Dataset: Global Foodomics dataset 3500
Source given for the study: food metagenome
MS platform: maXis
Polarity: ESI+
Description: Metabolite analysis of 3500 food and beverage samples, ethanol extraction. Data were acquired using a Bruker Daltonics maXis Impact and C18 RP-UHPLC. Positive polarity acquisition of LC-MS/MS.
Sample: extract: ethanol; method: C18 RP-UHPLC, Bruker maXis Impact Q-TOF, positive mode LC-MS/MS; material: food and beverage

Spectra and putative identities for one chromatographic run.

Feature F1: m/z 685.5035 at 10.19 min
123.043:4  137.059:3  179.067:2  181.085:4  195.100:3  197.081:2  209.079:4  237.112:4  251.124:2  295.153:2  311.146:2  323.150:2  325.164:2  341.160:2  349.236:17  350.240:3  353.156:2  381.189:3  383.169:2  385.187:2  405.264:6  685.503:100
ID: No annotation.

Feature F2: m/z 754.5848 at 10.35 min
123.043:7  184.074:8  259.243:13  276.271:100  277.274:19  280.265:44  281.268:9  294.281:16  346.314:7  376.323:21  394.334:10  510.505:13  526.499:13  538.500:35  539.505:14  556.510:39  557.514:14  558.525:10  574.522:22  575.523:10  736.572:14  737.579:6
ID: Ion C43H80NO9+, likely [M+H]+ of C43H79NO9; structure open. Estimated probability 0.98.
Peaks:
259.243: C19H31+
276.271: C19H34N+
280.265: C18H34NO+
294.281: C19H36NO+
346.314: C23H40NO+
376.323: C24H42NO2+
394.334: C24H44NO3+
510.505: C36H64N+
574.522: C37H68NO3+

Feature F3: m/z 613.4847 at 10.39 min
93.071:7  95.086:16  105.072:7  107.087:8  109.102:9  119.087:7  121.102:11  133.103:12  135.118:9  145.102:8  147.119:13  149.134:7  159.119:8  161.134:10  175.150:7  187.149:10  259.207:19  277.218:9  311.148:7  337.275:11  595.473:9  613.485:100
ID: Best ion formula, uncertain: C39H65O5+.
Peaks:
93.071: C7H9+
95.086: C7H11+
107.087: C8H11+
109.102: C8H13+
119.087: C9H11+
121.102: C9H13+
133.103: C10H13+
135.118: C10H15+
145.102: C11H13+
147.119: C11H15+
149.134: C11H17+
159.119: C12H15+
161.134: C12H17+
175.150: C13H19+
187.149: C14H19+
259.207: C18H27O+
277.218: C18H29O2+
337.275: C21H37O3+
595.473: C39H63O4+
613.485: C39H65O5+ precursor

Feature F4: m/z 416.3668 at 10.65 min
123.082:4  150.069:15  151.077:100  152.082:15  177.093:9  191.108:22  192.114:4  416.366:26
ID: No confident match or formula.

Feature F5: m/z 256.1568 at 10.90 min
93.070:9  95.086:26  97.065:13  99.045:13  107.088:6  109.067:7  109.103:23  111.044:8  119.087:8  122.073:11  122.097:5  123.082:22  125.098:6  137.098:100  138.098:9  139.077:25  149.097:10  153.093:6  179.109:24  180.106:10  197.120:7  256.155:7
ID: Composition C13H22NO4+; not identified further. Estimated probability 0.97.
Peaks:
93.070: C7H9+
95.086: C7H11+
97.065: C6H9O+
99.045: C5H7O2+
111.044: C6H7O2+
119.087: C9H11+
122.073: C8H10O+•
122.097: C8H12N+
125.098: C8H13O+
137.098: C9H13O+
139.077: C8H11O2+
149.097: C10H13O+
153.093: C9H13O2+
179.109: C11H15O2+
197.120: C11H17O3+
256.155: C13H22NO4+ precursor

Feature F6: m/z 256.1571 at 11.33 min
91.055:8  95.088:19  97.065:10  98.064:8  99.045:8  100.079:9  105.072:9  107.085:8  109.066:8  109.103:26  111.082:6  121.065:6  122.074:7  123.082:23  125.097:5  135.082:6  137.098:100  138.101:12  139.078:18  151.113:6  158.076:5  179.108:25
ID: Composition C13H22NO4+; not identified further. Estimated probability 0.97.
Peaks:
91.055: C7H7+
97.065: C6H9O+
99.045: C5H7O2+
105.072: C8H9+
109.066: C7H9O+
109.103: C8H13+
111.082: C7H11O+
121.065: C8H9O+
125.097: C8H13O+
135.082: C9H11O+
137.098: C9H13O+
151.113: C10H15O+
179.108: C11H15O2+

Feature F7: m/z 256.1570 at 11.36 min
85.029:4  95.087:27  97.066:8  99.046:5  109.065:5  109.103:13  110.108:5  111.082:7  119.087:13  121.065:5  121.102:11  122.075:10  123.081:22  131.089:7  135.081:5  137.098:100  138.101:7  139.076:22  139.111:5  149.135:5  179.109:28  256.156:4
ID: Composition C13H22NO4+; not identified further. Estimated probability 0.97.
Peaks:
85.029: C4H5O2+
95.087: C7H11+
97.066: C6H9O+
109.065: C7H9O+
109.103: C8H13+
111.082: C7H11O+
119.087: C9H11+
121.065: C8H9O+
121.102: C9H13+
135.081: C9H11O+
137.098: C9H13O+
139.076: C8H11O2+
179.109: C11H15O2+
256.156: C13H22NO4+ precursor

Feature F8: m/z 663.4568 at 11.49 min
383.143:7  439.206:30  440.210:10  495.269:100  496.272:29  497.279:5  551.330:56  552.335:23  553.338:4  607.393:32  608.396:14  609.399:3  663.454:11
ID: C42H63O4P, seen as [M+H]+. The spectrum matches Tris(2,4-di-tert-butylphenyl)phosphate, CC(C)(C)c1ccc(OP(=O)(Oc2ccc(C(C)(C)C)cc2C(C)(C)C)Oc2ccc(C(C)(C)C)cc2C(C)(C)C)c(C(C)(C)C)c1 (MSI level 2).
Peaks:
383.143: C22H24O4P+
439.206: C26H32O4P+
495.269: C30H40O4P+
551.330: C34H48O4P+
607.393: C38H56O4P+
663.454: C42H64O4P+ precursor

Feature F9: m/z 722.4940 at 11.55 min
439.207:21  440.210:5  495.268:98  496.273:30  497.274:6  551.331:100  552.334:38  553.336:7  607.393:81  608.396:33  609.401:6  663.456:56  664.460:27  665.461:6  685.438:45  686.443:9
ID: Unassigned.

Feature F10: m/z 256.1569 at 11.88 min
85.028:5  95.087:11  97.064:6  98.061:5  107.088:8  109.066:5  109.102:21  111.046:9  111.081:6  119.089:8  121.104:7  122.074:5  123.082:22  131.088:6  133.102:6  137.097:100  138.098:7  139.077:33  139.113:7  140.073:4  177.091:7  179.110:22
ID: Composition C13H22NO4+; not identified further. Estimated probability 0.97.
Peaks:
95.087: C7H11+
98.061: C5H8NO+
109.066: C7H9O+
109.102: C8H13+
111.046: C6H7O2+
111.081: C7H11O+
131.088: C10H11+
133.102: C10H13+
137.097: C9H13O+
139.077: C8H11O2+
139.113: C9H15O+
140.073: C7H10NO2+

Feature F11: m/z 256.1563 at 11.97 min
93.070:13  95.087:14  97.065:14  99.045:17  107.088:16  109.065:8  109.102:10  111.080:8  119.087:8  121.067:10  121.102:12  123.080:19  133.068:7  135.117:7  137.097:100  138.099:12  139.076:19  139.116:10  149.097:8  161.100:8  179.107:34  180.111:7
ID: Composition C13H22NO4+; not identified further. Estimated probability 0.97.
Peaks:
93.070: C7H9+
95.087: C7H11+
97.065: C6H9O+
99.045: C5H7O2+
109.102: C8H13+
119.087: C9H11+
121.067: C8H9O+
121.102: C9H13+
137.097: C9H13O+
139.076: C8H11O2+
149.097: C10H13O+
179.107: C11H15O2+

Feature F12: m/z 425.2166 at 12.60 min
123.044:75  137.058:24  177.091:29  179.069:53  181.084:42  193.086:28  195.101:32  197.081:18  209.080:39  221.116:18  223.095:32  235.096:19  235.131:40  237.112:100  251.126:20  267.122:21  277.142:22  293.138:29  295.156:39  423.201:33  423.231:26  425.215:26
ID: Ion C20H34NaO8+, likely [M+Na]+ of C20H34O8; structure open. Estimated probability 0.90.
Peaks:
123.044: C5H8NaO2+
137.058: C6H10NaO2+
177.091: C9H14NaO2+
179.069: C8H12NaO3+
181.084: C8H14NaO3+
193.086: C9H14NaO3+
195.101: C9H16NaO3+
197.081: C8H14NaO4+
209.080: C9H14NaO4+
221.116: C11H18NaO3+
223.095: C10H16NaO4+
235.096: C11H16NaO4+
235.131: C12H20NaO3+
237.112: C11H18NaO4+
251.126: C12H20NaO4+
267.122: C12H20NaO5+
277.142: C14H22NaO4+
293.138: C14H22NaO5+
425.215: C20H34NaO8+ precursor

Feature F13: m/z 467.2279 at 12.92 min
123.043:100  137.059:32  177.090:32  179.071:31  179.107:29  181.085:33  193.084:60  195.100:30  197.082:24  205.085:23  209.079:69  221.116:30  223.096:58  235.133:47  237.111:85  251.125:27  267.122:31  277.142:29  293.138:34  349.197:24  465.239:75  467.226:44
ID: No annotation.

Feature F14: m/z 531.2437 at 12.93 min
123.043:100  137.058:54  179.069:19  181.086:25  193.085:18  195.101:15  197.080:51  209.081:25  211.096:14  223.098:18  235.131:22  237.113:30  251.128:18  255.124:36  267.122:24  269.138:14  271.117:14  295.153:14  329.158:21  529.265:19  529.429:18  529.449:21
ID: No annotation.

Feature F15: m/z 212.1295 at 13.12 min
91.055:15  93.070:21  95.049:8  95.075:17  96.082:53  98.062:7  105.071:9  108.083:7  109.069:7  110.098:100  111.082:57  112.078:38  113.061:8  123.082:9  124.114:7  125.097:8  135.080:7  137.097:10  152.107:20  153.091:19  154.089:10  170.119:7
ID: Composition C11H18NO3+; not identified further. Estimated probability 0.99.
Peaks:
91.055: C7H7+
93.070: C7H9+
95.049: C6H7O+
96.082: C6H10N+
105.071: C8H9+
110.098: C7H12N+
111.082: C7H11O+
112.078: C6H10NO+
113.061: C6H9O2+
124.114: C8H14N+
125.097: C8H13O+
137.097: C9H13O+
153.091: C9H13O2+
170.119: C9H16NO2+
